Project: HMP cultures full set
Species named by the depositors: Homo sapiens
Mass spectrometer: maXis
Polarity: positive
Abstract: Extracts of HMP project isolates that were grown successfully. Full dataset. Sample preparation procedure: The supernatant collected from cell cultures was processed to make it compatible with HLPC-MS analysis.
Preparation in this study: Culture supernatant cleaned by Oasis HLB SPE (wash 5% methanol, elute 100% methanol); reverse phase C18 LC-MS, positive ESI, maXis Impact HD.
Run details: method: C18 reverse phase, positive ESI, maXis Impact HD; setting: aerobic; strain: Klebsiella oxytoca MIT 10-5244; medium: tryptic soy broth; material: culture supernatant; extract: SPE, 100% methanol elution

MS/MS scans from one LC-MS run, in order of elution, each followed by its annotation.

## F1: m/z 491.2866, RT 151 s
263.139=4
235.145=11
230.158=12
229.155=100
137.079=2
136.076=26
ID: Composition C25H39N4O6+; not identified further. Class: Carboxylic acids and derivatives. Estimated probability 0.99.
Assigned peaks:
  235.145 = C13H19N2O2+
  229.155 = C11H21N2O3+
  136.076 = C8H10NO+

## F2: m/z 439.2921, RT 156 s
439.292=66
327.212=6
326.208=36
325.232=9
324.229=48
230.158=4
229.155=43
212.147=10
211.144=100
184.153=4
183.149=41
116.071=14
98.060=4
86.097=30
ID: Likely formula C22H38N4O5 ([M+H]+, ion C22H39N4O5+). Estimated probability 0.98.
Structure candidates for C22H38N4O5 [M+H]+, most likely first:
  CC(C)CC(N)C(=O)N1CCCC1C(=O)NC(CC(C)C)C(=O)N1CCCC1C(=O)O (in silico) 0.07
  CCC(C)C(N)C(=O)N1CCCC1C(=O)NC(CC(C)C)C(=O)N1CCCC1C(=O)O (in silico) 0.04
  CCC(C)C(NC(=O)C1CCCN1C(=O)C(N)CC(C)C)C(=O)N1CCCC1C(=O)O (in silico) 0.03
  other 0.86
Assigned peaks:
  439.292 = precursor
  326.208 = C16H28N3O4+
  229.155 = C11H21N2O3+
  211.144 = C11H19N2O2+
  183.149 = C10H19N2O+
  116.071 = C5H10NO2+
  98.060 = C5H8NO+
  86.097 = C5H12N+

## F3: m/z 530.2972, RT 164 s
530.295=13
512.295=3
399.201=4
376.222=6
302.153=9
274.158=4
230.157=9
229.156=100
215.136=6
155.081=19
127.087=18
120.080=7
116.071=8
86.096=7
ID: Likely formula C27H39N5O6 ([M+H]+, ion C27H40N5O6+). Estimated probability 0.95.
Structure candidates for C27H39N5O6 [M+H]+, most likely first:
  CCC(C)C(NC(=O)C1CCCN1C(=O)C(Cc1ccccc1)NC(=O)C1CCCN1C(=O)CN)C(=O)O 0.45
  CC(C)CC(NC(=O)C1CCCN1C(=O)C(Cc1ccccc1)NC(=O)C1CCCN1C(=O)CN)C(=O)O 0.14
  other 0.41
Assigned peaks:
  530.295 = precursor
  376.222 = C20H30N3O4+
  229.156 = C14H19N3+•
  155.081 = C7H11N2O2+
  127.087 = C6H11N2O+
  120.080 = C8H10N+
  116.071 = C5H10NO2+
  86.096 = C5H12N+

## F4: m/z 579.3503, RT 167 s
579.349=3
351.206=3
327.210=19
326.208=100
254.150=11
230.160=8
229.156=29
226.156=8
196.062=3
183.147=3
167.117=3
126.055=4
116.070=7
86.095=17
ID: Likely formula C28H46N6O7 ([M+H]+, ion C28H47N6O7+). Class: Polypeptides. Estimated probability 0.97.
Assigned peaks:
  579.349 = precursor
  254.150 = C12H20N3O3+
  116.070 = C5H10NO2+
  86.095 = C5H12N+

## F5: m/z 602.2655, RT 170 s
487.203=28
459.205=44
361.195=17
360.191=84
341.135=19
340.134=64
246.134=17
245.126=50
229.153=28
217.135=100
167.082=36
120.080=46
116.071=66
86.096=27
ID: Likely formula C29H39N5O7S ([M+H]+, ion C29H40N5O7S+). Class: Polypeptides. Estimated probability 0.97.
Structure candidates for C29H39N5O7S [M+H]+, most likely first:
  CSCCC(NC(=O)C1CCC(=O)N1)C(=O)N1CCCC1C(=O)NC(Cc1ccccc1)C(=O)N1CCCC1C(=O)O (in silico) 0.21
  other 0.79
Assigned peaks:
  459.205 = C23H31N4O4S+
  229.153 = C11H21N2O3+
  167.082 = C8H11N2O2+
  120.080 = C8H10N+
  116.071 = C5H10NO2+
  86.096 = C5H12N+

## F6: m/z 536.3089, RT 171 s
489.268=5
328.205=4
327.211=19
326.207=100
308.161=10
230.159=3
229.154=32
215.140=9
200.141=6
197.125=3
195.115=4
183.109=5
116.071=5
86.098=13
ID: Likely formula C26H41N5O7 ([M+H]+, ion C26H42N5O7+). Class: Polypeptides. Estimated probability 0.94.
Structure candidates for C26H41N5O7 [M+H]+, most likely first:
  CCC(C)C(NC(=O)C1CCCN1C(=O)C1CCCN1C(=O)C(NC(=O)C1CCC(=O)N1)C(C)C)C(=O)O (in silico) 0.10
  CC(C)CC(NC(=O)C1CCCN1C(=O)C1CCCN1C(=O)C(NC(=O)C1CCC(=O)N1)C(C)C)C(=O)O (in silico) 0.06
  other 0.84
Assigned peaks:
  489.268 = C25H37N4O6+
  326.207 = C16H28N3O4+
  308.161 = C15H22N3O4+
  229.154 = C11H21N2O3+
  215.140 = C10H19N2O3+
  183.109 = C4H15N4O4+
  116.071 = C5H10NO2+

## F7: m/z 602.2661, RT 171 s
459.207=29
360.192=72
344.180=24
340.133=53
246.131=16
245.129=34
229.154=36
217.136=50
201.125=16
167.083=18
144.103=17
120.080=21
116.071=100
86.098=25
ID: Likely formula C29H39N5O7S ([M+H]+, ion C29H40N5O7S+). Class: Polypeptides. Estimated probability 0.94.
Structure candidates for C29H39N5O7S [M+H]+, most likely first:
  CSCCC(NC(=O)C1CCC(=O)N1)C(=O)N1CCCC1C(=O)NC(Cc1ccccc1)C(=O)N1CCCC1C(=O)O (in silico) 0.21
  other 0.79
Assigned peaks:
  245.129 = C14H17N2O2+
  229.154 = C11H21N2O3+
  217.136 = C10H21N2OS+
  201.125 = C12H15N3+•
  167.083 = C5H15N2O2S+
  120.080 = C8H10N+
  116.071 = C5H10NO2+

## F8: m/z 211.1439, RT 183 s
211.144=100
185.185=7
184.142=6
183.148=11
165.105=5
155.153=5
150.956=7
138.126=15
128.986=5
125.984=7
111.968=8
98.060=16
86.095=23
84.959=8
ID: Composition C11H19N2O2+; not identified further. Class: Carboxylic acids and derivatives. Estimated probability 0.99.
Structure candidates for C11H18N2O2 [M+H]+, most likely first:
  Cyclo(proline-leucine), CC(C)CC1NC(=O)C2CCCN2C1=O 0.10
  CCCCC1NC(=O)C2CCCN2C1=O 0.10
  other 0.80
Assigned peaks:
  211.144 = precursor
  183.148 = C10H19N2O+
  155.153 = C9H19N2+
  138.126 = C9H16N+
  98.060 = C5H8NO+
  86.095 = C5H12N+

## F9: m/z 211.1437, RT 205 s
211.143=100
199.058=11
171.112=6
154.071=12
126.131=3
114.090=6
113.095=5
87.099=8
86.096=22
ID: Likely formula C11H18N2O2 ([M+H]+, ion C11H19N2O2+). Estimated probability 0.97.
Structure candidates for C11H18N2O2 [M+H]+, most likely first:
  Cyclo(proline-leucine), CC(C)CC1NC(=O)C2CCCN2C1=O 0.36
  other 0.64
Assigned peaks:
  211.143 = precursor
  171.112 = C8H15N2O2+
  114.090 = C6H12NO+
  113.095 = C7H13O+
  86.096 = C5H12N+

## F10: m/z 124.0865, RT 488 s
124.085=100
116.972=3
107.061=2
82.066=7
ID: Likely formula C6H9N3 ([M+H]+, ion C6H10N3+). Estimated probability 0.97.
Structure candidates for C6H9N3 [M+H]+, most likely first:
  2-amino-4,6-dimethylpyrimidine, Cc1cc(C)nc(N)n1 0.38
  (3-methyl-3,4-dihydro-2H-pyrrol-5-yl)cyanamide, CC1CN=C(NC#N)C1 0.08
  4-methyl-6-methylidene-1H-pyrimidin-2-amine, C=C1C=C(C)N=C(N)N1 0.04
  other 0.50
Assigned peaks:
  124.085 = precursor
  107.061 = C6H7N2+
  82.066 = C5H8N+

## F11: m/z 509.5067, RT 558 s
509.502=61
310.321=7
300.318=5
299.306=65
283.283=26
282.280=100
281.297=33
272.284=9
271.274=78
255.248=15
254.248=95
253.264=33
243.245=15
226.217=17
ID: Likely formula C32H64N2O2 ([M+H]+, ion C32H65N2O2+). Estimated probability 0.92.
Structure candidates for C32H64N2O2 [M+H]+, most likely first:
  N-[2-(tetradecanoylamino)ethyl]hexadecanamide, CCCCCCCCCCCCCCCC(=O)NCCNC(=O)CCCCCCCCCCCCC 0.50
  other 0.50
Assigned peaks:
  509.502 = precursor
  299.306 = C18H39N2O+
  282.280 = C18H36NO+
  271.274 = C16H35N2O+
  254.248 = C16H32NO+
  253.264 = C16H33N2+
  226.217 = C14H28NO+
